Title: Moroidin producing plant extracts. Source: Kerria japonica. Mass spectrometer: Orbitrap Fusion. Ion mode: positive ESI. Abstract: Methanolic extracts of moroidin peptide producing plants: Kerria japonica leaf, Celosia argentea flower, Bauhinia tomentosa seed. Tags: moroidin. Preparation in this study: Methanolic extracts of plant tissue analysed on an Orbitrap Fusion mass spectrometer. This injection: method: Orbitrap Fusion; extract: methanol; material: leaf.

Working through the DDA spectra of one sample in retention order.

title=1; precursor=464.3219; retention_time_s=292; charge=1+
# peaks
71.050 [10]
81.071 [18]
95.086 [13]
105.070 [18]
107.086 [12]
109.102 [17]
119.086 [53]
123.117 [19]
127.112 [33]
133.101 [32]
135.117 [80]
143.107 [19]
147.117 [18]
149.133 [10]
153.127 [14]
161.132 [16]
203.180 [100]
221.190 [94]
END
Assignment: C23H46NO8+; most likely C23H42O8 as [M+NH4]+. No structure assigned.
Annotated peaks: m/z 71.050 C4H7O+; m/z 81.071 C6H9+; m/z 95.086 C7H11+; m/z 105.070 C8H9+; m/z 107.086 C8H11+; m/z 109.102 C8H13+; m/z 119.086 C9H11+; m/z 123.117 C9H15+; m/z 127.112 C8H15O+; m/z 133.101 C10H13+; m/z 135.117 C10H15+; m/z 143.107 C8H15O2+; m/z 147.117 C11H15+; m/z 149.133 C11H17+; m/z 153.127 C10H17O+; m/z 161.132 C12H17+; m/z 203.180 C15H23+; m/z 221.190 C15H25O+

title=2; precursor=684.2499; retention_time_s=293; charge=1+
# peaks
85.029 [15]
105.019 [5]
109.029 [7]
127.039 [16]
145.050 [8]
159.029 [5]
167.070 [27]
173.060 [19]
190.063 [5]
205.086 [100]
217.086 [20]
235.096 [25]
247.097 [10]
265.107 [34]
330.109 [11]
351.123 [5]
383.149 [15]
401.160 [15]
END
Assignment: C31H42NO16+; most likely C31H38O16 as [M+NH4]+. No structure assigned.
Chance of each structure for C31H38O16 [M+NH4]+: COc1cc(C2OCC3C(c4cc(OC)c(OC5OC(COC(=O)CC(=O)O)C(O)C(O)C5O)c(OC)c4)OCC23)cc(OC)c1O (in silico): 0.22; none of these: 0.78
Annotated peaks: m/z 85.029 C4H5O2+; m/z 105.019 C3H5O4+; m/z 109.029 C6H5O2+; m/z 127.039 C6H7O3+; m/z 145.050 C6H9O4+; m/z 159.029 C6H7O5+; m/z 167.070 C9H11O3+; m/z 173.060 C11H9O2+; m/z 205.086 C12H13O3+; m/z 217.086 C13H13O3+; m/z 235.096 C13H15O4+; m/z 247.097 C14H15O4+; m/z 265.107 C14H17O5+; m/z 330.109 C18H18O6+•; m/z 351.123 C21H19O5+; m/z 383.149 C22H23O6+; m/z 401.160 C22H25O7+

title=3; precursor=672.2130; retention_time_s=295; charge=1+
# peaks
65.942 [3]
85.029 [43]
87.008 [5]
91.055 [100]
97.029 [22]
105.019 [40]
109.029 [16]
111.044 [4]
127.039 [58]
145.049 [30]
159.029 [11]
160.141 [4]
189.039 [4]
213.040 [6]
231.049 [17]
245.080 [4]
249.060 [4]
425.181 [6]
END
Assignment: C29H38NO17+; most likely C29H34O17 as [M+NH4]+. No structure assigned.
Annotated peaks: m/z 85.029 C4H5O2+; m/z 87.008 C3H3O3+; m/z 91.055 C7H7+; m/z 97.029 C5H5O2+; m/z 105.019 C3H5O4+; m/z 109.029 C6H5O2+; m/z 127.039 C6H7O3+; m/z 145.049 C6H9O4+; m/z 159.029 C6H7O5+; m/z 213.040 C9H9O6+; m/z 231.049 C9H11O7+; m/z 249.060 C9H13O8+; m/z 425.181 C21H29O9+

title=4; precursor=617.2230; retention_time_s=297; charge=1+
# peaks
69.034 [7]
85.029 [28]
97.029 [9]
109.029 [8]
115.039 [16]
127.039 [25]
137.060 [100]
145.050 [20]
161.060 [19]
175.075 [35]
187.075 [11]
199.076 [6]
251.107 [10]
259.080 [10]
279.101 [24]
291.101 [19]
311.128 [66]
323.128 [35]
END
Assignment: Ion formula C31H37O13+; adduct and structure open.
Annotated peaks: m/z 69.034 C4H5O+; m/z 85.029 C4H5O2+; m/z 97.029 C5H5O2+; m/z 109.029 C6H5O2+; m/z 115.039 C5H7O3+; m/z 127.039 C6H7O3+; m/z 137.060 C8H9O2+; m/z 145.050 C6H9O4+; m/z 161.060 C10H9O2+; m/z 175.075 C11H11O2+; m/z 187.075 C12H11O2+; m/z 199.076 C13H11O2+; m/z 251.107 C17H15O2+; m/z 279.101 C18H15O3+; m/z 291.101 C19H15O3+; m/z 311.128 C19H19O4+; m/z 323.128 C20H19O4+

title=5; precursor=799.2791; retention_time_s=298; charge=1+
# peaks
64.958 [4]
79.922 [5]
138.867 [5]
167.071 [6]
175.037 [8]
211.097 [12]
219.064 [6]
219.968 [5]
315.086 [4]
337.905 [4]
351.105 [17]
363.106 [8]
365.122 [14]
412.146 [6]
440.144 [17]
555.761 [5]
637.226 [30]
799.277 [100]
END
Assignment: C38H48NaO17+; most likely C38H48O17 as [M+Na]+. No structure assigned. Class: Lignan glycosides.
Chance of each structure for C38H48O17 [M+Na]+: COc1cc(C(O)C(CO)Oc2c(OC)cc(C3OCC4C(c5cc(OC)c(O)c(OC)c5)OCC34)cc2OC)ccc1OC1OC(CO)C(O)C(O)C1O (in silico): 0.13; COc1cc(C(O)C(CO)Oc2c(OC)cc(C3OC(c4cc(OC)c(O)c(OC)c4)C4COCC34)cc2OC)ccc1OC1OC(CO)C(O)C(O)C1O: 0.05; none of these: 0.82
Annotated peaks: m/z 167.071 C9H11O3+; m/z 175.037 C8H8NaO3+; m/z 211.097 C11H15O4+; m/z 315.086 C17H15O6+; m/z 351.105 C15H20NaO8+; m/z 363.106 C16H20NaO8+; m/z 365.122 C16H22NaO8+; m/z 412.146 C30H20O2+•; m/z 440.144 C22H25NaO8+•; m/z 637.226 C32H38NaO12+; m/z 799.277 C38H48NaO17+ (precursor)
